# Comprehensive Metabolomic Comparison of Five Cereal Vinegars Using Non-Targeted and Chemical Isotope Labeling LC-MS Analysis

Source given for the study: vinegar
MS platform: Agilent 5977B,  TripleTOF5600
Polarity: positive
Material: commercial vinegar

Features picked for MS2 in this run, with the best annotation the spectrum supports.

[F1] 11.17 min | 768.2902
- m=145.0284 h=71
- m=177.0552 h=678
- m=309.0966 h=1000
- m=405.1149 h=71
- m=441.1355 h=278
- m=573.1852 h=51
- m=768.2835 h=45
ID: Composition C32H50NO20+; not identified further. Likely class: Cinnamic acids and derivatives.
Peak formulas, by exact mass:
405.1149 C27H17O4+
309.0966 C15H17O7+
177.0552 C10H9O3+
145.0284 C9H5O2+

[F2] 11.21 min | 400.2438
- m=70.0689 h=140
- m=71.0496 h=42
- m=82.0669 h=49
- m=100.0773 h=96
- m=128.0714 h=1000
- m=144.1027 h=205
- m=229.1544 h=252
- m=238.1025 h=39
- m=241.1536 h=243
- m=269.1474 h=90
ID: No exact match. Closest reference: diprotin A, CCC(C)C(N)C(=O)N1CCCC1C(=O)NC(C(=O)O)C(C)CC ([M+H]+ 342.2387), shifted by +58.0055 (+C2H2O2). Ion C19H34N3O6+, neutral C19H33N3O6. Treat the relationship as a lead only.
Peak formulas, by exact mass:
241.1536 C12H21N2O3+
229.1544 C11H21N2O3+
144.1027 C7H14NO2+
128.0714 C6H10NO2+

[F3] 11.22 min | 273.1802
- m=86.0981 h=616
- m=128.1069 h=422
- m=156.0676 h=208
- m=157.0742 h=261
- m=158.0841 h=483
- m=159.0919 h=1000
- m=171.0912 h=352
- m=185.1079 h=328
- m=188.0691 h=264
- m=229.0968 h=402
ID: Likely formula C13H24N2O4 ([M+H]+, ion C13H25N2O4+). Likely class: Carboxylic acids and derivatives.
Peak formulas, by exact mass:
185.1079 C12H13N2+
171.0912 C11H11N2+
159.0919 C10H11N2+
158.0841 C10H10N2+•
128.1069 C7H14NO+

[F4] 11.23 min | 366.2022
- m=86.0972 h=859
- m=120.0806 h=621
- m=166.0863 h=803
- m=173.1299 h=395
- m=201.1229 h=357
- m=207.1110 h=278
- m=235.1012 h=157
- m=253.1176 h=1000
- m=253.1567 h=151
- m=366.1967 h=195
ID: Likely formula C18H27N3O5 ([M+H]+, ion C18H28N3O5+). Likely class: Polypeptides.
Peak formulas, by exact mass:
253.1567 C13H21N2O3+
253.1176 C12H17N2O4+
235.1012 C16H13NO+•
201.1229 C9H17N2O3+
173.1299 C8H17N2O2+
166.0863 C9H12NO2+
120.0806 C8H10N+
86.0972 C5H12N+
Chance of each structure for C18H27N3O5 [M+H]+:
Ile-Ser-Phe, CCC(C)C(N)C(=O)NC(CO)C(=O)NC(Cc1ccccc1)C(=O)O (50%)
Leu-Ser-Phe, CC(C)CC(N)C(=O)NC(CO)C(=O)NC(Cc1ccccc1)C(=O)O (12%)
something else (38%)

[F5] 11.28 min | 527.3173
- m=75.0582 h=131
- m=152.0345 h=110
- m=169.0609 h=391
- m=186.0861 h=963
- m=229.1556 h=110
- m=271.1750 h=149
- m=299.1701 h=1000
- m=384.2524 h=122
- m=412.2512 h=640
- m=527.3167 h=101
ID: Likely formula C24H42N6O7 ([M+H]+, ion C24H43N6O7+).
Peak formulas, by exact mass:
527.3167 C24H43N6O7+ (precursor)
271.1750 C7H23N6O5+
229.1556 C11H21N2O3+
169.0609 C7H9N2O3+
152.0345 C7H6NO3+

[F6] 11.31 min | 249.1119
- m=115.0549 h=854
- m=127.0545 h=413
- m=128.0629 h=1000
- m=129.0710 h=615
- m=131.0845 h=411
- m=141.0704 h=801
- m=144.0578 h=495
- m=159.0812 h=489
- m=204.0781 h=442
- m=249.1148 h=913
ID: Composition C14H17O4+; not identified further.
Peak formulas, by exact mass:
249.1148 C14H17O4+ (precursor)
204.0781 C12H12O3+•
159.0812 C11H11O+
144.0578 C10H8O+•
141.0704 C11H9+
129.0710 C10H9+
128.0629 C10H8+•
127.0545 C10H7+
115.0549 C9H7+

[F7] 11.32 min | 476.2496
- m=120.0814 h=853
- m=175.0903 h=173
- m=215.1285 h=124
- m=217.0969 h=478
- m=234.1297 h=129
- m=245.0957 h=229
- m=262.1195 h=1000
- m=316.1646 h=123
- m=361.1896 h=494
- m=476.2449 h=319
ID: Likely formula C23H33N5O6 ([M+H]+, ion C23H34N5O6+). Likely class: Carboxylic acids and derivatives.
Peak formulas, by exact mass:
262.1195 C13H16N3O3+
245.0957 C18H13O+
234.1297 C17H16N+
217.0969 C12H13N2O2+
120.0814 C8H10N+
Chance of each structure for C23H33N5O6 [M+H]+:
CC(C)C(NC(=O)C(CC(N)=O)NC(=O)C(N)Cc1ccccc1)C(=O)N1CCCC1C(=O)O (in silico) (10%)
something else (90%)

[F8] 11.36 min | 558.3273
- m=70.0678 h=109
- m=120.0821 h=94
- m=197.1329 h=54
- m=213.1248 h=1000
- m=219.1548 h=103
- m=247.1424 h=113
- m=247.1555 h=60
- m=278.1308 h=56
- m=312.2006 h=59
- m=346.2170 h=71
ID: Likely formula C29H43N5O6 ([M+H]+, ion C29H44N5O6+). Likely class: Polypeptides.
Peak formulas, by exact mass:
346.2170 C24H28NO+
213.1248 C10H17N2O3+
197.1329 C15H17+
120.0821 C8H10N+
Chance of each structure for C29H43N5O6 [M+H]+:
CC(C)C(NC(=O)C(N)Cc1ccccc1)C(=O)NC(C(=O)N1CCCC1C(=O)N1CCCC1C(=O)O)C(C)C (in silico) (16%)
something else (84%)
